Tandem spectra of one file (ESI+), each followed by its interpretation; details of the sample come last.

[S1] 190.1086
80.0501 <10>(C5H6N+ loss of C4H6N4) 81.0453 <4>(C4H5N2+ loss of C5H7N3) 85.0402 <4> 107.0607 <12>(C6H7N2+ loss of C3H5N3)
108.0562 <12>(C5H6N3+ loss of C4H6N2) 109.0763 <8>(C6H9N2+ loss of C3H3N3) 110.0717 <15>(C5H8N3+ loss of C4H4N2) 111.0796 <7>
122.0714 <9>(C6H8N3+ loss of C3H4N2) 124.0871 <10>(C6H10N3+ loss of C3H2N2) 134.0713 <4> 136.0870 <3>
148.0868 <21>(C8H10N3+ loss of CH2N2) 149.0821 <100>(C7H9N4+ loss of C2H3N) 150.0882 <10> 150.1025 <6>(C8H12N3+ loss of CN2)
151.0976 <7>(C7H11N4+ loss of C2HN) 163.0977 <6>(C8H11N4+ loss of HCN) 167.0065 <6> 173.0823 <10>(C9H9N4+ loss of NH3)
175.0978 <5> 190.1085 <28>(C9H12N5+ (precursor))
Annotation: Ion formula C9H12N5+; adduct and structure open. Eluted at 6.6 min.

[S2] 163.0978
81.0453 <36>(C4H5N2+ loss of C4H6N2) 82.0531 <29> 83.0609 <14>(C4H7N2+ loss of C4H4N2) 95.0609 <14>(C5H7N2+ loss of C3H4N2)
97.0765 <12>(C5H9N2+ loss of C3H2N2) 98.0717 <5>(C4H8N3+ loss of C4H3N) 107.0607 <6>(C6H7N2+ loss of C2H4N2) 113.9640 <18>
120.0560 <5>(C6H6N3+ loss of C2H5N) 121.0637 <8> 121.0763 <7>(C7H9N2+ loss of CH2N2) 122.0715 <98>(C6H8N3+ loss of C2H3N)
123.0667 <9>(C5H7N4+ loss of C3H4) 123.0792 <34>(C6H9N3+•) 123.0916 <5>(C7H11N2+ loss of CN2) 124.0877 <11>(C6H10N3+ loss of C2HN)
131.9744 <10> 136.0869 <35>(C7H10N3+ loss of HCN) 140.0818 <12> 146.0712 <6>(C8H8N3+ loss of NH3)
148.0868 <9> 163.0977 <100>(C8H11N4+ (precursor))
Annotation: Ion formula C8H11N4+; adduct and structure open. Eluted at 6.2 min.

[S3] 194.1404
83.0618 <29> 85.0766 <54>(C4H9N2+ loss of C5H7N3) 89.0603 <43> 95.0609 <25>(C5H7N2+ loss of C4H9N3)
97.0765 <35>(C5H9N2+ loss of C4H7N3) 98.0729 <25> 109.0764 <36>(C6H9N2+ loss of C3H7N3) 110.0717 <67>(C5H8N3+ loss of C4H8N2)
111.0920 <79>(C6H11N2+ loss of C3H5N3) 112.0873 <100>(C5H10N3+ loss of C4H6N2) 122.0716 <26>(C6H8N3+ loss of C3H8N2) 124.0886 <33>
136.0869 <81>(C7H10N3+ loss of C2H6N2) 138.1025 <34>(C7H12N3+ loss of C2H4N2) 149.0823 <58>(C7H9N4+ loss of C2H7N) 150.0662 <25>
150.1025 <24>(C8H12N3+ loss of CH4N2) 151.0998 <41> 152.1203 <29> 153.1156 <68>
177.1136 <62> 194.1402 <85>(C9H16N5+ (precursor))
Annotation: Ion formula C9H16N5+; adduct and structure open. Eluted at 6.3 min.

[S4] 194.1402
83.0609 <26>(C4H7N2+ loss of C5H9N3) 85.0766 <59>(C4H9N2+ loss of C5H7N3) 89.0604 <30> 97.0766 <45>(C5H9N2+ loss of C4H7N3)
98.0718 <31>(C4H8N3+ loss of C5H8N2) 109.0764 <32>(C6H9N2+ loss of C3H7N3) 110.0717 <80>(C5H8N3+ loss of C4H8N2) 111.0920 <84>(C6H11N2+ loss of C3H5N3)
112.0874 <100>(C5H10N3+ loss of C4H6N2) 122.0714 <33>(C6H8N3+ loss of C3H8N2) 124.0872 <35>(C6H10N3+ loss of C3H6N2) 136.0869 <97>(C7H10N3+ loss of C2H6N2)
138.1025 <43>(C7H12N3+ loss of C2H4N2) 149.0823 <57>(C7H9N4+ loss of C2H7N) 150.0664 <33> 150.1027 <31>(C8H12N3+ loss of CH4N2)
151.0997 <39> 152.1204 <34> 153.1155 <73> 177.1161 <76>
179.1290 <26> 194.1403 <93>(C9H16N5+ (precursor))
Annotation: Ion formula C9H16N5+; adduct and structure open. Eluted at 6.6 min.

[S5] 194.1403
83.0609 <28>(C4H7N2+ loss of C5H9N3) 85.0765 <45>(C4H9N2+ loss of C5H7N3) 89.0602 <35> 97.0764 <35>(C5H9N2+ loss of C4H7N3)
98.0718 <28>(C4H8N3+ loss of C5H8N2) 109.0764 <32>(C6H9N2+ loss of C3H7N3) 110.0717 <57>(C5H8N3+ loss of C4H8N2) 111.0920 <69>(C6H11N2+ loss of C3H5N3)
112.0873 <100>(C5H10N3+ loss of C4H6N2) 122.0714 <25>(C6H8N3+ loss of C3H8N2) 124.0871 <31>(C6H10N3+ loss of C3H6N2) 136.0887 <89>
137.1090 <22> 138.1025 <33>(C7H12N3+ loss of C2H4N2) 149.0822 <57>(C7H9N4+ loss of C2H7N) 150.1027 <21>(C8H12N3+ loss of CH4N2)
151.0997 <41> 152.1203 <30> 153.1133 <62>(C7H13N4+ loss of C2H3N) 177.1134 <71>
178.1363 <23> 194.1404 <88>(C9H16N5+ (precursor))
Annotation: Ion formula C9H16N5+; adduct and structure open. Eluted at 6.5 min.

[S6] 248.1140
81.0713 <6> 95.0618 <8> 97.0774 <6> 110.0728 <8>
111.0933 <7> 112.0883 <8> 120.0572 <5> 124.0872 <13>(C6H10N3+ loss of C5H4N2O2)
137.0821 <61>(C6H9N4+ loss of C5H5NO2) 138.0869 <6> 138.1041 <5> 149.0838 <6>
161.0822 <100>(C8H9N4+ loss of C3H5NO2) 162.0863 <10> 163.0998 <8> 165.0772 <15>(C7H9N4O+ loss of C4H5NO)
179.0927 <79>(C8H11N4O+ loss of C3H3NO) 180.0982 <7> 202.1089 <13>(C10H12N5+ loss of CH2O2) 205.1232 <6>
207.0874 <15>(C9H11N4O2+ loss of C2H3N) 220.1194 <29>(C10H14N5O+ loss of CO)
Annotation: Level 4: C11H13N5O2 | [M+H]+. Eluted at 6.6 min.

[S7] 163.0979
80.0376 <4> 81.0453 <34>(C4H5N2+ loss of C4H6N2) 82.0531 <27> 83.0609 <12>(C4H7N2+ loss of C4H4N2)
95.0608 <13>(C5H7N2+ loss of C3H4N2) 97.0765 <12>(C5H9N2+ loss of C3H2N2) 98.0718 <5>(C4H8N3+ loss of C4H3N) 107.0607 <5>(C6H7N2+ loss of C2H4N2)
111.0918 <4> 120.0559 <5>(C6H6N3+ loss of C2H5N) 121.0636 <8> 121.0762 <9>(C7H9N2+ loss of CH2N2)
122.0715 <98>(C6H8N3+ loss of C2H3N) 123.0667 <8>(C5H7N4+ loss of C3H4) 123.0792 <33>(C6H9N3+•) 123.0918 <5>(C7H11N2+ loss of CN2)
124.0869 <11>(C6H10N3+ loss of C2HN) 136.0869 <36>(C7H10N3+ loss of HCN) 140.0818 <11> 146.0712 <6>(C8H8N3+ loss of NH3)
148.0868 <9> 163.0978 <100>(C8H11N4+ (precursor))
Annotation: Ion formula C8H11N4+; adduct and structure open. Eluted at 6.5 min.

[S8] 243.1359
95.0618 <8> 109.0769 <7>(C6H9N2+ loss of C6H6N4) 110.0729 <11> 120.0571 <11>
122.0730 <8> 136.0875 <6>(C7H10N3+ loss of C5H5N3) 161.0821 <78>(C8H9N4+ loss of C4H6N2) 162.0901 <4>
163.0992 <4>(C8H11N4+ loss of C4H4N2) 163.1506 <8> 176.0948 <5> 178.9616 <7>
179.0928 <25> 180.1764 <6> 180.9567 <7> 180.9831 <8>
202.1087 <100>(C10H12N5+ loss of C2H3N) 203.1086 <11> 220.1191 <64> 221.1247 <5>
226.1839 <40> 243.1358 <40>(C12H15N6+ (precursor))
Annotation: Ion formula C12H15N6+; adduct and structure open. Another ion of the same compound would help confirm this. Eluted at 6.4 min.

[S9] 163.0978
80.0375 <4> 81.0453 <37>(C4H5N2+ loss of C4H6N2) 82.0531 <29> 83.0609 <12>(C4H7N2+ loss of C4H4N2)
95.0608 <14>(C5H7N2+ loss of C3H4N2) 97.0764 <11>(C5H9N2+ loss of C3H2N2) 98.0716 <5>(C4H8N3+ loss of C4H3N) 107.0607 <5>(C6H7N2+ loss of C2H4N2)
111.0918 <4> 120.0559 <4>(C6H6N3+ loss of C2H5N) 121.0636 <8> 121.0762 <7>(C7H9N2+ loss of CH2N2)
122.0715 <100>(C6H8N3+ loss of C2H3N) 123.0667 <9>(C5H7N4+ loss of C3H4) 123.0792 <35>(C6H9N3+•) 123.0918 <5>(C7H11N2+ loss of CN2)
124.0877 <10>(C6H10N3+ loss of C2HN) 136.0869 <37>(C7H10N3+ loss of HCN) 140.0818 <13> 146.0713 <5>(C8H8N3+ loss of NH3)
148.0867 <7> 163.0977 <98>(C8H11N4+ (precursor))
Annotation: Ion formula C8H11N4+; adduct and structure open. Eluted at 6.4 min.

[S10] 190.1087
80.0501 <9>(C5H6N+ loss of C4H6N4) 83.0609 <4> 95.0608 <4> 107.0608 <12>(C6H7N2+ loss of C3H5N3)
108.0561 <11>(C5H6N3+ loss of C4H6N2) 109.0763 <8>(C6H9N2+ loss of C3H3N3) 110.0716 <15>(C5H8N3+ loss of C4H4N2) 111.0796 <8>
122.0715 <10>(C6H8N3+ loss of C3H4N2) 124.0871 <10>(C6H10N3+ loss of C3H2N2) 134.0712 <4> 136.0869 <5>(C7H10N3+ loss of C2H2N2)
148.0867 <20>(C8H10N3+ loss of CH2N2) 149.0821 <100>(C7H9N4+ loss of C2H3N) 150.0884 <9> 150.1025 <7>(C8H12N3+ loss of CN2)
151.0976 <7>(C7H11N4+ loss of C2HN) 163.0975 <7>(C8H11N4+ loss of HCN) 167.0065 <6> 173.0822 <11>(C9H9N4+ loss of NH3)
175.0979 <6> 190.1084 <27>(C9H12N5+ (precursor))
Annotation: Ion formula C9H12N5+; adduct and structure open. Eluted at 6.5 min.

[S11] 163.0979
81.0453 <34>(C4H5N2+ loss of C4H6N2) 82.0531 <30> 83.0609 <13>(C4H7N2+ loss of C4H4N2) 95.0609 <14>(C5H7N2+ loss of C3H4N2)
97.0765 <13>(C5H9N2+ loss of C3H2N2) 98.0717 <4>(C4H8N3+ loss of C4H3N) 107.0607 <6>(C6H7N2+ loss of C2H4N2) 109.0763 <4>(C6H9N2+ loss of C2H2N2)
111.0919 <4> 120.0559 <5>(C6H6N3+ loss of C2H5N) 121.0637 <8> 121.0763 <9>(C7H9N2+ loss of CH2N2)
122.0715 <98>(C6H8N3+ loss of C2H3N) 123.0668 <8>(C5H7N4+ loss of C3H4) 123.0792 <33>(C6H9N3+•) 123.0917 <5>(C7H11N2+ loss of CN2)
124.0870 <11>(C6H10N3+ loss of C2HN) 136.0869 <37>(C7H10N3+ loss of HCN) 140.0818 <13> 146.0713 <6>(C8H8N3+ loss of NH3)
148.0868 <9> 163.0978 <100>(C8H11N4+ (precursor))
Annotation: Ion formula C8H11N4+; adduct and structure open. Eluted at 6.6 min.

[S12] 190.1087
80.0501 <12>(C5H6N+ loss of C4H6N4) 81.0453 <4> 107.0607 <12>(C6H7N2+ loss of C3H5N3) 108.0561 <13>(C5H6N3+ loss of C4H6N2)
109.0764 <10>(C6H9N2+ loss of C3H3N3) 110.0716 <16>(C5H8N3+ loss of C4H4N2) 111.0797 <8> 122.0716 <11>(C6H8N3+ loss of C3H4N2)
124.0871 <14>(C6H10N3+ loss of C3H2N2) 134.0715 <4>(C7H8N3+ loss of C2H4N2) 136.0868 <5>(C7H10N3+ loss of C2H2N2) 148.0867 <19>(C8H10N3+ loss of CH2N2)
149.0235 <4> 149.0822 <100>(C7H9N4+ loss of C2H3N) 150.0884 <8> 150.1027 <8>(C8H12N3+ loss of CN2)
151.0978 <7>(C7H11N4+ loss of C2HN) 163.0976 <8>(C8H11N4+ loss of HCN) 167.0065 <8> 173.0821 <12>(C9H9N4+ loss of NH3)
175.0975 <5> 190.1086 <31>(C9H12N5+ (precursor))
Annotation: Ion formula C9H12N5+; adduct and structure open. Eluted at 6.2 min.

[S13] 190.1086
80.0501 <10>(C5H6N+ loss of C4H6N4) 81.0453 <5>(C4H5N2+ loss of C5H7N3) 107.0608 <14>(C6H7N2+ loss of C3H5N3) 108.0561 <11>(C5H6N3+ loss of C4H6N2)
109.0764 <9>(C6H9N2+ loss of C3H3N3) 110.0716 <16>(C5H8N3+ loss of C4H4N2) 111.0795 <9> 122.0715 <10>(C6H8N3+ loss of C3H4N2)
124.0870 <12>(C6H10N3+ loss of C3H2N2) 134.0715 <4> 136.0868 <4>(C7H10N3+ loss of C2H2N2) 148.0868 <21>(C8H10N3+ loss of CH2N2)
149.0233 <4> 149.0821 <100>(C7H9N4+ loss of C2H3N) 150.0886 <10> 150.1025 <6>(C8H12N3+ loss of CN2)
151.0976 <7>(C7H11N4+ loss of C2HN) 163.0976 <7>(C8H11N4+ loss of HCN) 167.0066 <6> 173.0822 <12>(C9H9N4+ loss of NH3)
175.0977 <5> 190.1086 <30>(C9H12N5+ (precursor))
Annotation: Ion formula C9H12N5+; adduct and structure open. Eluted at 6.3 min.

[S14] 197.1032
83.0610 <15>(C4H7N2+ loss of C4H6N2O2) 85.0766 <25>(C4H9N2+ loss of C4H4N2O2) 87.0560 <11>(C3H7N2O+ loss of C5H6N2O) 97.0775 <15>
98.0717 <12>(C4H8N3+ loss of C4H5NO2) 109.0763 <13>(C6H9N2+ loss of C2H4N2O2) 110.0716 <100>(C5H8N3+ loss of C3H5NO2) 111.0920 <24>(C6H11N2+ loss of C2H2N2O2)
112.0873 <40>(C5H10N3+ loss of C3H3NO2) 113.0826 <20>(C4H9N4+ loss of C4H4O2) 113.1075 <12>(C6H13N2+ loss of C2N2O2) 114.1031 <13>(C5H12N3+ loss of C3HNO2)
124.0873 <12>(C6H10N3+ loss of C2H3NO2) 137.0821 <32>(C6H9N4+ loss of C2H4O2) 138.1044 <30> 151.0978 <75>(C7H11N4+ loss of CH2O2)
153.1156 <17> 155.0699 <12>(C6H9N3O2+•) 155.0927 <35>(C6H11N4O+ loss of C2H2O) 179.0928 <47>(C8H11N4O+ loss of H2O)
179.1316 <12> 197.1063 <20>
Annotation: Likely formula C8H12N4O2 ([M+H]+, ion C8H13N4O2+). Eluted at 6.5 min.
Structure candidates for C8H12N4O2 [M+H]+, most likely first: 2-acetamido-3-(1H-imidazol-5-yl)propanamide, CC(=O)NC(Cc1cnc[nH]1)C(N)=O, p=0.09; N-acetyl-2-amino-3-(1H-imidazol-5-yl)propanamide, CC(=O)NC(=O)C(N)Cc1cnc[nH]1, p=0.06; CC(=N)NC(Cc1cnc[nH]1)C(=O)O (in silico), p=0.03; other, p=0.82

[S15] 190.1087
80.0501 <9>(C5H6N+ loss of C4H6N4) 81.0453 <4> 85.0401 <4> 107.0607 <12>(C6H7N2+ loss of C3H5N3)
108.0561 <9>(C5H6N3+ loss of C4H6N2) 109.0763 <7>(C6H9N2+ loss of C3H3N3) 110.0716 <14>(C5H8N3+ loss of C4H4N2) 111.0795 <7>
122.0715 <8>(C6H8N3+ loss of C3H4N2) 124.0871 <9>(C6H10N3+ loss of C3H2N2) 134.0711 <4> 148.0868 <19>(C8H10N3+ loss of CH2N2)
149.0236 <4> 149.0821 <100>(C7H9N4+ loss of C2H3N) 150.0881 <9> 150.1025 <6>(C8H12N3+ loss of CN2)
151.0982 <7>(C7H11N4+ loss of C2HN) 163.0978 <6>(C8H11N4+ loss of HCN) 167.0065 <8> 173.0821 <10>(C9H9N4+ loss of NH3)
175.0976 <4> 190.1087 <28>(C9H12N5+ (precursor))
Annotation: Ion formula C9H12N5+; adduct and structure open. Eluted at 6.4 min.

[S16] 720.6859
85.0773 <7> 87.0452 <6>(C4H7O2+) 89.0607 <8> 95.0866 <6>(C7H11+)
97.1025 <6> 107.0869 <5> 109.1022 <5>(C8H13+) 117.0923 <8>(C6H13O2+)
133.0871 <4> 135.1188 <5> 147.1203 <6> 175.1348 <4>
280.2680 <7> 290.2840 <34>(C20H36N+) 291.2729 <18> 292.2762 <7>
308.2946 <100>(C20H38NO+) 309.3030 <22> 454.4381 <6> 515.3998 <7>
539.8494 <5> 702.6917 <7>
Annotation: Ion formula C46H90NO4+; adduct and structure open. Eluted at 6.4 min.

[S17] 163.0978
81.0453 <35>(C4H5N2+ loss of C4H6N2) 82.0531 <28> 83.0609 <13>(C4H7N2+ loss of C4H4N2) 95.0609 <13>(C5H7N2+ loss of C3H4N2)
97.0765 <11>(C5H9N2+ loss of C3H2N2) 98.0717 <5>(C4H8N3+ loss of C4H3N) 107.0607 <5>(C6H7N2+ loss of C2H4N2) 110.0717 <4>
113.9639 <8> 120.0558 <4>(C6H6N3+ loss of C2H5N) 121.0636 <8> 121.0763 <8>(C7H9N2+ loss of CH2N2)
122.0715 <100>(C6H8N3+ loss of C2H3N) 123.0668 <8>(C5H7N4+ loss of C3H4) 123.0792 <36>(C6H9N3+•) 124.0878 <10>(C6H10N3+ loss of C2HN)
131.9744 <4> 136.0869 <35>(C7H10N3+ loss of HCN) 140.0818 <13> 146.0712 <6>(C8H8N3+ loss of NH3)
148.0866 <8> 163.0977 <96>(C8H11N4+ (precursor))
Annotation: Ion formula C8H11N4+; adduct and structure open. Eluted at 6.3 min.

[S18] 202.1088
79.0297 <5>(C4H3N2+ loss of C6H9N3) 93.0453 <6>(C5H5N2+ loss of C5H7N3) 95.0608 <4>(C5H7N2+ loss of C5H5N3) 111.9688 <4>
120.0558 <17>(C6H6N3+ loss of C4H6N2) 121.0644 <4> 122.0716 <6>(C6H8N3+ loss of C4H4N2) 132.9694 <4>
134.0714 <6>(C7H8N3+ loss of C3H4N2) 135.0666 <4>(C6H7N4+ loss of C4H5N) 136.0870 <4>(C7H10N3+ loss of C3H2N2) 161.0821 <100>(C8H9N4+ loss of C2H3N)
162.0873 <9> 163.0980 <6>(C8H11N4+ loss of C2HN) 175.0978 <5>(C9H11N4+ loss of HCN) 179.0928 <11>
202.1086 <31>(C10H12N5+ (precursor))
Annotation: Ion formula C10H12N5+; adduct and structure open. Eluted at 6.3 min.

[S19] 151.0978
83.0609 <11>(C4H7N2+ loss of C3H4N2) 84.0562 <5>(C3H6N3+ loss of C4H5N) 85.0765 <5>(C4H9N2+ loss of C3H2N2) 87.0046 <4>
88.0047 <16> 93.0452 <4>(C5H5N2+ loss of C2H6N2) 95.0608 <10>(C5H7N2+ loss of C2H4N2) 97.0099 <9>
97.0764 <8>(C5H9N2+ loss of C2H2N2) 100.0147 <4> 107.0607 <4>(C6H7N2+ loss of CH4N2) 109.0764 <19>(C6H9N2+ loss of CH2N2)
110.0716 <75>(C5H8N3+ loss of C2H3N) 111.0795 <100> 111.0913 <22>(C6H11N2+ loss of CN2) 112.0875 <33>(C5H10N3+ loss of C2HN)
122.0715 <6>(C6H8N3+ loss of CH3N) 124.0871 <20>(C6H10N3+ loss of HCN) 134.0712 <13>(C7H8N3+ loss of NH3) 135.0918 <6>
136.0869 <13> 151.0977 <94>(C7H11N4+ (precursor))
Annotation: Ion formula C7H11N4+; adduct and structure open. Possibly formed in the source. Eluted at 6.4 min.

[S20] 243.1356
110.0728 <10> 120.0574 <8> 122.0726 <8> 135.0676 <5>(C6H7N4+ loss of C6H8N2)
136.0885 <7> 159.9718 <8> 161.0821 <76>(C8H9N4+ loss of C4H6N2) 163.0990 <6>(C8H11N4+ loss of C4H4N2)
175.1002 <9> 177.9821 <8> 178.9623 <7> 179.0925 <24>
180.1770 <8> 180.9835 <8> 198.9932 <6> 202.1088 <100>(C10H12N5+ loss of C2H3N)
203.1152 <9> 203.9998 <9> 220.1192 <50> 221.1256 <9>
226.1804 <33> 243.1358 <35>(C12H15N6+ (precursor))
Annotation: Ion formula C12H15N6+; adduct and structure open. Another ion of the same compound would help confirm this. Eluted at 6.3 min.

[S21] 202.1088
79.0297 <4>(C4H3N2+ loss of C6H9N3) 93.0452 <5>(C5H5N2+ loss of C5H7N3) 95.0609 <3> 120.0559 <16>(C6H6N3+ loss of C4H6N2)
121.0644 <4> 122.0717 <4> 134.0714 <6>(C7H8N3+ loss of C3H4N2) 135.0666 <4>
136.0872 <4> 161.0822 <100>(C8H9N4+ loss of C2H3N) 162.0875 <9> 163.0977 <5>(C8H11N4+ loss of C2HN)
175.0978 <4>(C9H11N4+ loss of HCN) 179.0927 <11> 202.1088 <30>(C10H12N5+ (precursor))
Annotation: Ion formula C10H12N5+; adduct and structure open. Eluted at 6.4 min.

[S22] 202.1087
79.0297 <4> 93.0453 <6>(C5H5N2+ loss of C5H7N3) 95.0609 <3> 120.0559 <15>(C6H6N3+ loss of C4H6N2)
121.0646 <3> 122.0717 <4> 134.0714 <6>(C7H8N3+ loss of C3H4N2) 136.0870 <4>
161.0822 <100>(C8H9N4+ loss of C2H3N) 162.0886 <9> 163.0975 <4>(C8H11N4+ loss of C2HN) 175.0981 <3>
179.0927 <12> 202.1087 <25>(C10H12N5+ (precursor))
Annotation: Ion formula C10H12N5+; adduct and structure open. Eluted at 6.6 min.

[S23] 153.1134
83.0609 <5>(C4H7N2+ loss of C3H6N2) 85.0766 <13>(C4H9N2+ loss of C3H4N2) 88.0048 <5> 89.0024 <11>
95.0609 <18>(C5H7N2+ loss of C2H6N2) 97.0765 <8>(C5H9N2+ loss of C2H4N2) 98.0077 <6> 100.0148 <3>
109.0763 <10>(C6H9N2+ loss of CH4N2) 110.0716 <32>(C5H8N3+ loss of C2H5N) 111.0797 <53> 111.0918 <42>(C6H11N2+ loss of CH2N2)
112.0874 <100>(C5H10N3+ loss of C2H3N) 113.0712 <4> 113.0897 <5> 113.1074 <4>(C6H13N2+ loss of CN2)
113.9639 <5> 114.1029 <6>(C5H12N3+ loss of C2HN) 136.0869 <32>(C7H10N3+ loss of NH3) 137.1071 <5>
138.1023 <4> 153.1133 <58>(C7H13N4+ (precursor))
Annotation: Ion formula C7H13N4+; adduct and structure open. Eluted at 6.3 min.

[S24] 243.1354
95.0618 <8> 110.0729 <10> 120.0571 <9> 122.0721 <10>(C6H8N3+ loss of C6H7N3)
134.0731 <9> 135.0683 <7> 136.0887 <8> 149.0842 <7>
161.0821 <79>(C8H9N4+ loss of C4H6N2) 162.1046 <6> 163.0998 <9> 175.1003 <8>
179.0927 <20> 180.1768 <7> 201.1166 <6> 202.1087 <100>(C10H12N5+ loss of C2H3N)
203.1167 <12>(C10H13N5+•) 216.1280 <7> 220.1190 <54> 221.1263 <9>
226.1799 <30> 243.1359 <39>(C12H15N6+ (precursor))
Annotation: Ion formula C12H15N6+; adduct and structure open. Another ion of the same compound would help confirm this. Eluted at 6.5 min.

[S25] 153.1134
83.0609 <5>(C4H7N2+ loss of C3H6N2) 85.0765 <12>(C4H9N2+ loss of C3H4N2) 88.0048 <3> 89.0025 <7>
95.0608 <19>(C5H7N2+ loss of C2H6N2) 97.0765 <7>(C5H9N2+ loss of C2H4N2) 98.0076 <4> 109.0763 <11>(C6H9N2+ loss of CH4N2)
110.0716 <26>(C5H8N3+ loss of C2H5N) 111.0797 <39> 111.0918 <42>(C6H11N2+ loss of CH2N2) 112.0873 <100>(C5H10N3+ loss of C2H3N)
113.0896 <5> 113.1074 <4>(C6H13N2+ loss of CN2) 114.1028 <6>(C5H12N3+ loss of C2HN) 136.0869 <30>(C7H10N3+ loss of NH3)
137.1071 <6> 138.1025 <4> 153.1133 <51>(C7H13N4+ (precursor))
Annotation: Ion formula C7H13N4+; adduct and structure open. Eluted at 6.4 min.

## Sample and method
Listed for the study as a whole: Homo sapiens, environmental samples
Instrument: Orbitrap (Q-Exactive)
Study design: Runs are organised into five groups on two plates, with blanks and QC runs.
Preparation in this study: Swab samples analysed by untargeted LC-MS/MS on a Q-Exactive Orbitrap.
Material: swab
MassIVE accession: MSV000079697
